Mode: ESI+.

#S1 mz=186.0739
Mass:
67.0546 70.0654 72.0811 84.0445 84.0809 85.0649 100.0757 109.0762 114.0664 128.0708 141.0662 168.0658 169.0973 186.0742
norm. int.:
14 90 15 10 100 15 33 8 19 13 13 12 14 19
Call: Ion formula C6H13NNaO4+; adduct and structure open. This ion alone may not settle the call. RT = 14 s.
Annotated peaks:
  67.0546 = C5H7+
  70.0654 = C4H8N+
  72.0811 = C4H10N+
  84.0445 = C4H6NO+
  84.0809 = C5H10N+
  85.0649 = C5H9O+
  100.0757 = C5H10NO+ (loss of CH3NaO3)
  128.0708 = C6H10NO2+ (loss of H3NaO2)
  186.0742 = C6H13NNaO4+ (precursor)

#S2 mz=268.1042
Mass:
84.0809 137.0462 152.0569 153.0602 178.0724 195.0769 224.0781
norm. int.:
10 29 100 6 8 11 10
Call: Ion C10H14N5O4+, likely [M+H]+ of C10H13N5O4; structure open. RT = 24 s.
Annotated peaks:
  84.0809 = C5H10N+
  137.0462 = C5H5N4O+
  152.0569 = C5H6N5O+
  178.0724 = C7H8N5O+ (loss of C3H6O3)
  195.0769 = C9H11N2O3+ (loss of CH3N3O)
  224.0781 = C8H10N5O3+ (loss of C2H4O)

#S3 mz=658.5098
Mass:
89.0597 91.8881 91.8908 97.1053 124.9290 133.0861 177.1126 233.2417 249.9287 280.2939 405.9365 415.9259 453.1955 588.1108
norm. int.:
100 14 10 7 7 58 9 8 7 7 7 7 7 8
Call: Ion C33H72NO11+, likely [M+NH4]+ of C33H68O11; structure open. Likely class: Organooxygen compounds. RT = 371 s.
Annotated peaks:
  89.0597 = C4H9O2+
  133.0861 = C6H13O3+
  177.1126 = C8H17O4+
Ranked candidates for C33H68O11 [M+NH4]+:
  C13-Alcohol-10-ethoxylate, CCCCCCCCCCCCCOCCOCCOCCOCCOCCOCCOCCOCCOCCOCCO (43%)
  CCCCCCCCOCCOCCOCCOCCOCCOCCOCCOCCOCCOCCOCCCCC (11%)
  CCCCCCCOCCOCCOCCOCCOCCOCCOCCOCCOCCOCCOCCCCCC (10%)
  CCCCCCCCCCCCOCCOCCCOCCOCCOCCOCCOCCOCCOCCOCCO (4%)
  other (32%)

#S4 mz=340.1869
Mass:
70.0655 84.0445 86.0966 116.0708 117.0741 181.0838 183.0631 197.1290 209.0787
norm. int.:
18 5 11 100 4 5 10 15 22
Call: Ion C16H26N3O5+, likely [M+H]+ of C16H25N3O5; structure open. RT = 161 s.
Annotated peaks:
  70.0655 = C4H8N+
  84.0445 = C4H6NO+
  86.0966 = C5H12N+
  116.0708 = C5H10NO2+
  197.1290 = C10H17N2O2+
  209.0787 = C9H11N3O3+•
Ranked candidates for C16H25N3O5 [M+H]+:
  CCC(C)C(NC(=O)C1CCC(=O)N1)C(=O)N1CCCC1C(=O)O (23%)
  CC(C)CC(NC(=O)C1CCC(=O)N1)C(=O)N1CCCC1C(=O)O (10%)
  other (67%)

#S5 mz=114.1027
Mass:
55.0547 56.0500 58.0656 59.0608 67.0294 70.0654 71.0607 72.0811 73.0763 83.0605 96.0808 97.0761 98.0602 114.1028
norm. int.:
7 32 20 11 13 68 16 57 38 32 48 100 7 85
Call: Ion formula C5H12N3+; adduct and structure open. RT = 480 s.
Annotated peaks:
  55.0547 = C4H7+ (loss of CH5N3)
  56.0500 = C3H6N+ (loss of C2H6N2)
  58.0656 = C3H8N+ (loss of C2H4N2)
  59.0608 = C2H7N2+ (loss of C3H5N)
  70.0654 = C4H8N+ (loss of CH4N2)
  71.0607 = C3H7N2+ (loss of C2H5N)
  72.0811 = C4H10N+ (loss of CH2N2)
  73.0763 = C3H9N2+ (loss of C2H3N)
  83.0605 = C4H7N2+ (loss of CH5N)
  97.0761 = C5H9N2+ (loss of NH3)
  114.1028 = C5H12N3+ (precursor)

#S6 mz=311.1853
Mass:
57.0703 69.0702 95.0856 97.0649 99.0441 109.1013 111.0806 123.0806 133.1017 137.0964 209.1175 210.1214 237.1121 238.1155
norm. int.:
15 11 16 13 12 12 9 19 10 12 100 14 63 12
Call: Ion formula C17H27O5+; adduct and structure open. RT = 272 s.
Annotated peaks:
  57.0703 = C4H9+
  69.0702 = C5H9+
  95.0856 = C7H11+
  97.0649 = C6H9O+
  99.0441 = C5H7O2+
  109.1013 = C8H13+
  111.0806 = C7H11O+
  123.0806 = C8H11O+
  133.1017 = C10H13+
  137.0964 = C9H13O+
  209.1175 = C12H17O3+
  237.1121 = C13H17O4+ (loss of C4H10O)

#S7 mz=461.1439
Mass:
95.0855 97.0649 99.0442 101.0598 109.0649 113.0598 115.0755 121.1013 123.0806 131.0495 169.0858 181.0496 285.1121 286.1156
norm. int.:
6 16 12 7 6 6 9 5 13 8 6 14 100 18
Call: Ion C23H25O10+, likely [M+H]+ of C23H24O10; structure open. RT = 235 s.
Annotated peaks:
  95.0855 = C7H11+
  97.0649 = C6H9O+
  99.0442 = C5H7O2+
  101.0598 = C5H9O2+
  109.0649 = C7H9O+
  113.0598 = C6H9O2+
  115.0755 = C6H11O2+
  121.1013 = C9H13+
  123.0806 = C8H11O+
  131.0495 = C9H7O+
  169.0858 = C9H13O3+
  181.0496 = C9H9O4+
  285.1121 = C17H17O4+

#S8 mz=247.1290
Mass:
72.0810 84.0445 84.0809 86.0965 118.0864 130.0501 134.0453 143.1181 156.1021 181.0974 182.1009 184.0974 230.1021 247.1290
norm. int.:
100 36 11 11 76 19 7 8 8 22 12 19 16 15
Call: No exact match. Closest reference: gamma-Glutamylleucine, CC(C)CC(NC(=O)CCC(N)C(=O)O)C(=O)O ([M+H]+ 261.1445), shifted by -14.0157 (-CH2). That gives C10H18N2O5 ([M+H]+). The link is tentative. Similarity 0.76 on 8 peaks. RT = 29 s.
Annotated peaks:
  72.0810 = C4H10N+
  84.0445 = C4H6NO+
  86.0965 = C5H12N+
  118.0864 = C5H12NO2+
  130.0501 = C5H8NO3+
  156.1021 = C8H14NO2+ (loss of C2H5NO3)
  184.0974 = C9H14NO3+ (loss of CH5NO2)
  230.1021 = C10H16NO5+ (loss of NH3)
  247.1290 = C10H19N2O5+ (precursor)

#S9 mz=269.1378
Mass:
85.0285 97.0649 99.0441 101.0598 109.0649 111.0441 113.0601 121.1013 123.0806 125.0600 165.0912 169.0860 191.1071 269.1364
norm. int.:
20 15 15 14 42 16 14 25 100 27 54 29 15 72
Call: Unassigned. RT = 176 s

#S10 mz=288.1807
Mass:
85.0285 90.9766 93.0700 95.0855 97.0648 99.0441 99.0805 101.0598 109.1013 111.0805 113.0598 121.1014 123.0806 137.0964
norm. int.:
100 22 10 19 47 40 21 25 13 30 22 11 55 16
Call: [M+H]+ of CAR 7:1;O, C14H25NO5 (rule-based lipid annotation). RT = 206 s.
Annotated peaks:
  85.0285 = C4H5O2+
  93.0700 = C7H9+
  95.0855 = C7H11+
  97.0648 = C6H9O+
  99.0441 = C5H7O2+
  99.0805 = C6H11O+
  101.0598 = C5H9O2+
  109.1013 = C8H13+
  111.0805 = C7H11O+
  113.0598 = C6H9O2+
  121.1014 = C9H13+
  123.0806 = C8H11O+
  137.0964 = C9H13O+

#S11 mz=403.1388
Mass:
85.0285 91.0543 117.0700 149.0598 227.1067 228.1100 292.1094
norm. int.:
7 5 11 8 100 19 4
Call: Ion C21H23O8+, likely [M+H]+ of C21H22O8; structure open. RT = 233 s.
Annotated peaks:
  85.0285 = C4H5O2+
  91.0543 = C7H7+
  117.0700 = C9H9+
  149.0598 = C9H9O2+
  227.1067 = C15H15O2+
Ranked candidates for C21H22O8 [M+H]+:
  COc1cc(C=Cc2ccccc2)cc(OC2OC(C(=O)O)C(O)C(O)C2O)c1 (in silico) (14%)
  other (86%)

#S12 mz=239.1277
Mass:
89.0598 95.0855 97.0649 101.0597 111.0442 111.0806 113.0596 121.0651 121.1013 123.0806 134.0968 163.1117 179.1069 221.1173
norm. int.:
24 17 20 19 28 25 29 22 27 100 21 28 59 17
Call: Ion formula C13H19O4+; adduct and structure open. RT = 174 s.
Annotated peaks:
  89.0598 = C4H9O2+
  95.0855 = C7H11+
  97.0649 = C6H9O+
  101.0597 = C5H9O2+
  111.0442 = C6H7O2+
  111.0806 = C7H11O+
  113.0596 = C6H9O2+
  121.0651 = C8H9O+
  121.1013 = C9H13+
  123.0806 = C8H11O+
  163.1117 = C11H15O+ (loss of C2H4O3)
  179.1069 = C11H15O2+ (loss of C2H4O2)
  221.1173 = C13H17O3+ (loss of H2O)

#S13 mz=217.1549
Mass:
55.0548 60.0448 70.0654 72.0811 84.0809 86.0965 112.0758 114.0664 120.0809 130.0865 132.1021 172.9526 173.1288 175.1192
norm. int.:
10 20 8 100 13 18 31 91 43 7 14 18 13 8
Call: Ion C10H21N2O3+, likely [M+H]+ of C10H20N2O3; structure open. Likely class: Carboxylic acids and derivatives. RT = 28 s.
Annotated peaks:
  55.0548 = C4H7+
  60.0448 = C2H6NO+
  70.0654 = C4H8N+
  72.0811 = C4H10N+
  84.0809 = C5H10N+
  86.0965 = C5H12N+
  112.0758 = C6H10NO+
  120.0809 = C8H10N+ (loss of C2H11NO3)
  130.0865 = C6H12NO2+ (loss of C4H9NO)
  132.1021 = C6H14NO2+ (loss of C4H7NO)
  173.1288 = C8H17N2O2+ (loss of C2H4O)
Ranked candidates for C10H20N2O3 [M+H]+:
  Valylvaline, CC(C)C(N)C(=O)NC(C(=O)O)C(C)C (30%)
  other (70%)

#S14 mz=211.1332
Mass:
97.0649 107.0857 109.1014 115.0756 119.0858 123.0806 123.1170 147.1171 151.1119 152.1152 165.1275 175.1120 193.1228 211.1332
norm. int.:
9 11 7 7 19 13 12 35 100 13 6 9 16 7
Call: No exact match. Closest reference: Methyl jasmonate, CCC=CCC1C(=O)CCC1CC(=O)OC ([M+H]+ 225.1485), shifted by -14.0157 (-CH2). That gives C12H18O3 ([M+H]+). The formula is firmer than the structure. RT = 161 s.
Annotated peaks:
  97.0649 = C6H9O+
  107.0857 = C8H11+
  109.1014 = C8H13+
  119.0858 = C9H11+ (loss of C3H8O3)
  123.0806 = C8H11O+ (loss of C4H8O2)
  123.1170 = C9H15+ (loss of C3H4O3)
  147.1171 = C11H15+ (loss of CH2O2 + H2O)
  151.1119 = C10H15O+ (loss of C2H4O2)
  165.1275 = C11H17O+ (loss of CH2O2)
  175.1120 = C12H15O+ (loss of 2 H2O)
  193.1228 = C12H17O2+ (loss of H2O)
  211.1332 = C12H19O3+ (precursor)

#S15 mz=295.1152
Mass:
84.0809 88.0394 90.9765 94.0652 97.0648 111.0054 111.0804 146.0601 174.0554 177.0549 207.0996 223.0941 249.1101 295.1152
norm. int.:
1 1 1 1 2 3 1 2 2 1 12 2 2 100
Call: Level 4: C11H14N6O4 | [M+H]+. RT = 146 s.
Annotated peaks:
  84.0809 = C5H10N+
  88.0394 = C3H6NO2+
  94.0652 = C6H8N+
  97.0648 = C6H9O+
  111.0804 = C7H11O+
  207.0996 = C8H11N6O+ (loss of C3H4O3)
  223.0941 = C8H11N6O2+ (loss of C3H4O2)
  249.1101 = C10H13N6O2+ (loss of CH2O2)
  295.1152 = C11H15N6O4+ (precursor)

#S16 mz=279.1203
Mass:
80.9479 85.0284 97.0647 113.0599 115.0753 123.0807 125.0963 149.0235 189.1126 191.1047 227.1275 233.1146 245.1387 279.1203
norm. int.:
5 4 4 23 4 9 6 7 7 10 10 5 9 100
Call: Ion formula C13H20NaO5+; adduct and structure open. This ion alone may not settle the call. RT = 176 s.
Annotated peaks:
  85.0284 = C4H5O2+
  97.0647 = C6H9O+
  113.0599 = C6H9O2+
  115.0753 = C6H11O2+
  123.0807 = C8H11O+
  125.0963 = C8H13O+
  149.0235 = C8H5O3+
  189.1126 = C9H17O4+ (loss of C4H3NaO)
  191.1047 = C10H16NaO2+ (loss of C3H4O3)
  227.1275 = C12H19O4+ (loss of CHNaO)
  233.1146 = C12H18NaO3+ (loss of CH2O2)
  279.1203 = C13H20NaO5+ (precursor)

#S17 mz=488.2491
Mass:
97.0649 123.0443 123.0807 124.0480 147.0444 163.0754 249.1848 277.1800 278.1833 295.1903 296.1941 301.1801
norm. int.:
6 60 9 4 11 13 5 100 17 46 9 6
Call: Ion C23H38NO10+, likely [M+NH4]+ of C23H34O10; structure open. RT = 229 s.
Annotated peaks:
  97.0649 = C6H9O+
  123.0443 = C7H7O2+
  123.0807 = C8H11O+
  147.0444 = C9H7O2+
  163.0754 = C10H11O2+
  249.1848 = C16H25O2+
  277.1800 = C17H25O3+
  295.1903 = C17H27O4+

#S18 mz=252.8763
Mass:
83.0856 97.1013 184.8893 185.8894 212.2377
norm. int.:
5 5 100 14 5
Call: Unassigned. RT = 399 s

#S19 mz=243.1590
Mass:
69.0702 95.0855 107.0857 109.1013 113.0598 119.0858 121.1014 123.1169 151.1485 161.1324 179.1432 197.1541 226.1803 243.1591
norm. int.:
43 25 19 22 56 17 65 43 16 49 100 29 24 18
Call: Ion C13H23O4+, likely [M+H]+ of C13H22O4; structure open. RT = 226 s.
Annotated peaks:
  69.0702 = C5H9+
  95.0855 = C7H11+
  107.0857 = C8H11+
  109.1013 = C8H13+
  113.0598 = C6H9O2+
  119.0858 = C9H11+
  121.1014 = C9H13+
  123.1169 = C9H15+
  151.1485 = C11H19+ (loss of C2H4O4)
  161.1324 = C12H17+ (loss of CH6O4)
  179.1432 = C12H19O+ (loss of CH2O2 + H2O)
  197.1541 = C12H21O2+ (loss of CH2O2)
  243.1591 = C13H23O4+ (precursor)

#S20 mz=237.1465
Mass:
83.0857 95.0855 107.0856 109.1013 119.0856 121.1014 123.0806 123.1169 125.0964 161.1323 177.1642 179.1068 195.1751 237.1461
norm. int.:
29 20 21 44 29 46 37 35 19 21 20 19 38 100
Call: Ion C12H22NaO3+, likely [M+Na]+ of C12H22O3; structure open. This ion alone may not settle the call. RT = 238 s.
Annotated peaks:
  83.0857 = C6H11+
  95.0855 = C7H11+
  107.0856 = C8H11+
  109.1013 = C8H13+
  119.0856 = C9H11+
  121.1014 = C9H13+
  123.0806 = C8H11O+
  123.1169 = C9H15+
  125.0964 = C8H13O+
  161.1323 = C12H17+ (loss of H5NaO3)
  237.1461 = C12H22NaO3+ (precursor)

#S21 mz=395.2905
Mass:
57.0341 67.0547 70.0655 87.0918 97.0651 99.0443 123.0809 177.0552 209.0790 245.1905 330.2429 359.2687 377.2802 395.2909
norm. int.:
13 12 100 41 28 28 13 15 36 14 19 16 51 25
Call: Ion formula C22H39N2O4+; adduct and structure open. RT = 230 s.
Annotated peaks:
  57.0341 = C3H5O+
  67.0547 = C5H7+
  70.0655 = C4H8N+
  87.0918 = C4H11N2+
  97.0651 = C6H9O+
  99.0443 = C5H7O2+
  123.0809 = C8H11O+
  177.0552 = C10H9O3+
  245.1905 = C17H25O+
  330.2429 = C21H32NO2+ (loss of CH7NO2)
  359.2687 = C22H35N2O2+ (loss of 2 H2O)
  377.2802 = C22H37N2O3+ (loss of H2O)
  395.2909 = C22H39N2O4+ (precursor)

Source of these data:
Source: Mus musculus
Mass spectrometer: Q Exactive
Treatment: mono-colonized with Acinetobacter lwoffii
Material: feces
Dataset: Mono-Colonized GF Reporter Mice
Repository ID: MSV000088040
